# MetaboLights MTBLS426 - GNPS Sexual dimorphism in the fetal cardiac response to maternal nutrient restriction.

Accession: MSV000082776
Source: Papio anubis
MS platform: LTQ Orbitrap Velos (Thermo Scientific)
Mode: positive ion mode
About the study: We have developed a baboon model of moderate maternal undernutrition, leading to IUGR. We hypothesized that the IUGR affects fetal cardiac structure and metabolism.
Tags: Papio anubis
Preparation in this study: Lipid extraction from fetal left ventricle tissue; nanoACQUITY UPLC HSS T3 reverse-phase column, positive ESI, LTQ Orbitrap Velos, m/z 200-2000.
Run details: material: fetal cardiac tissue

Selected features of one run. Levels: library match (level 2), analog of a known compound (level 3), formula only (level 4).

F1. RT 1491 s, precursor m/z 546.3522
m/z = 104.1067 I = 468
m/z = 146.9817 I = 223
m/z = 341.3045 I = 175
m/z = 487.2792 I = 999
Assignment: The precursor loses C3H9N (trimethylamine) to 487.2792. Diagnostic: 104.1067 choline. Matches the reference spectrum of LPC 18:0: C26H54NO7P, ion [M+Na]+.

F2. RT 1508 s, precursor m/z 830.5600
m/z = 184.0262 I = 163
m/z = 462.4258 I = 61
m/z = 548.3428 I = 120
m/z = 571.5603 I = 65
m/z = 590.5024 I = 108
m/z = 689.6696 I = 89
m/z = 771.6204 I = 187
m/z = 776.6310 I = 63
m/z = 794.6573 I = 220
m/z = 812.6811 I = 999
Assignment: No annotation.

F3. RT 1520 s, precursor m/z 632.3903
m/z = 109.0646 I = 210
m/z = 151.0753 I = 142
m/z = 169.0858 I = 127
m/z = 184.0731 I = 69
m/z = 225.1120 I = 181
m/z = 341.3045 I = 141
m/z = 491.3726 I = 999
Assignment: Fragment formulas: 491.3726 C30H51O5+, 225.1120 C12H17O4+, 151.0753 C9H11O2+, 109.0646 C7H9O+. Composition C32H59NO9P+; not identified further. Confidence 0.92.

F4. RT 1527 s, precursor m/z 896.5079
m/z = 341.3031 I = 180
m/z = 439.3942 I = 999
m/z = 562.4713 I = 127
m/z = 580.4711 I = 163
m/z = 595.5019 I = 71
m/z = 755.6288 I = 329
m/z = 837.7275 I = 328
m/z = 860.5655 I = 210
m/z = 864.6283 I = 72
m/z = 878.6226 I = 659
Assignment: No annotation.

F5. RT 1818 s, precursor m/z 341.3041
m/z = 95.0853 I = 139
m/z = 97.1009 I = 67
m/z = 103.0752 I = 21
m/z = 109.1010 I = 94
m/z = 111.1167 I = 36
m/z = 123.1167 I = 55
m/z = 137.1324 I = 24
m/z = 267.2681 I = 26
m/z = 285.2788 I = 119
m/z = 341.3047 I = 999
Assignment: Assigned ions: 285.2788 C18H37O2+, 109.1010 C8H13+, 95.0853 C7H11+. Composition C21H41O3+; not identified further. Likely class: Glycerolipids. Confidence 1.00.

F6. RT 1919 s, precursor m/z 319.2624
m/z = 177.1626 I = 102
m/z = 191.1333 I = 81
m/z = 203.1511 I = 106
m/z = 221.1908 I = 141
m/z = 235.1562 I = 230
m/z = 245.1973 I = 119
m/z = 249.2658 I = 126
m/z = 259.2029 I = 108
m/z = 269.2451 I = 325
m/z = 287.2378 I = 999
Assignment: Peaks explained: 287.2378 C20H31O+, 221.1908 C15H25O+, 177.1626 C13H21+. Composition C21H35O2+; not identified further. Confidence 0.96.

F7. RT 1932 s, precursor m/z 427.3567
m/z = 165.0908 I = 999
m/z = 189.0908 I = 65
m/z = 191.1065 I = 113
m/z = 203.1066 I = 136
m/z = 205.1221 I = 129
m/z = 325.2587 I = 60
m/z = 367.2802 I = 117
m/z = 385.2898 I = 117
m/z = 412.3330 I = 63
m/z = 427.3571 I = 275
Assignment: Fragment formulas: 205.1221 C13H17O2+, 203.1066 C13H15O2+, 191.1065 C12H15O2+, 165.0908 C10H13O2+. Composition C29H47O2+; not identified further. Likely class: Prenol lipids. Confidence 0.94.
Ranked candidates for C29H46O2 [M+H]+: CC(C)=CCCC(C)=CCCC(C)CCCC1(C)CCc2c(C)c(O)c(C)c(C)c2O1: 0.48; none of these: 0.52

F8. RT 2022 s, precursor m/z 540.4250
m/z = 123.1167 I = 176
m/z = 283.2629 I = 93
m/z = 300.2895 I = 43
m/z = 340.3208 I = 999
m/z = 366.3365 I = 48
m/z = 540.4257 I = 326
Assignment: Fragments: 366.3365 C23H44NO2+, 340.3208 C21H42NO2+, 283.2629 C18H35O2+, 123.1167 C9H15+. Ion C31H58NO6+, likely [M+H]+ of C31H57NO6; structure open. Likely class: Fatty Acyls. Confidence 0.92.
Ranked candidates for C31H57NO6 [M+H]+: CCCCCCCCCCCCCCCC(=O)OCCN1C(C)(C)CC(OC(=O)CCC(=O)O)CC1(C)C (in silico): 0.22; none of these: 0.78

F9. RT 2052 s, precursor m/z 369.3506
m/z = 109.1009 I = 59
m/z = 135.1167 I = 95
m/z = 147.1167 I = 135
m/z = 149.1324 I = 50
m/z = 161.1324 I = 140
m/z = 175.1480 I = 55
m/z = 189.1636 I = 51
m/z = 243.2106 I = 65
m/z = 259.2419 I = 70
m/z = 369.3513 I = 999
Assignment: Fragment formulas: 259.2419 C19H31+, 161.1324 C12H17+, 147.1167 C11H15+, 135.1167 C10H15+. Composition C27H45+; not identified further. Likely class: Steroids and steroid derivatives. Confidence 1.00.

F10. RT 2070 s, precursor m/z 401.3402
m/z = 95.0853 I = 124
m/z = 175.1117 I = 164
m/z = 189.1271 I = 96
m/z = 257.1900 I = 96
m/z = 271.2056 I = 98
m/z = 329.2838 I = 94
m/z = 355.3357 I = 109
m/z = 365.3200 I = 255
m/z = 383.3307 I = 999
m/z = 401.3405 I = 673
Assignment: Assigned ions: 383.3307 C27H43O+, 365.3200 C27H41+. Composition C27H45O2+; not identified further. Likely class: Steroids and steroid derivatives. Confidence 1.00.

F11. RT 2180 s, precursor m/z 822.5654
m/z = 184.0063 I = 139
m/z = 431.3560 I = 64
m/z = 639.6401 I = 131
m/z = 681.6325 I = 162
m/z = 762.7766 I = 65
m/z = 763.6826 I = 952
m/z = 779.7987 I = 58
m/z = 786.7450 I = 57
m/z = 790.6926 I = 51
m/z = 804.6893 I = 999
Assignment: Unassigned.

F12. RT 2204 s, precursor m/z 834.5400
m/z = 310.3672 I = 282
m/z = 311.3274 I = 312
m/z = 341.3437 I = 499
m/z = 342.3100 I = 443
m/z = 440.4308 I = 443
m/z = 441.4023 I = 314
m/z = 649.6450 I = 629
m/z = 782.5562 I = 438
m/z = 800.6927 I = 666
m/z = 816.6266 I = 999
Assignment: Unassigned.
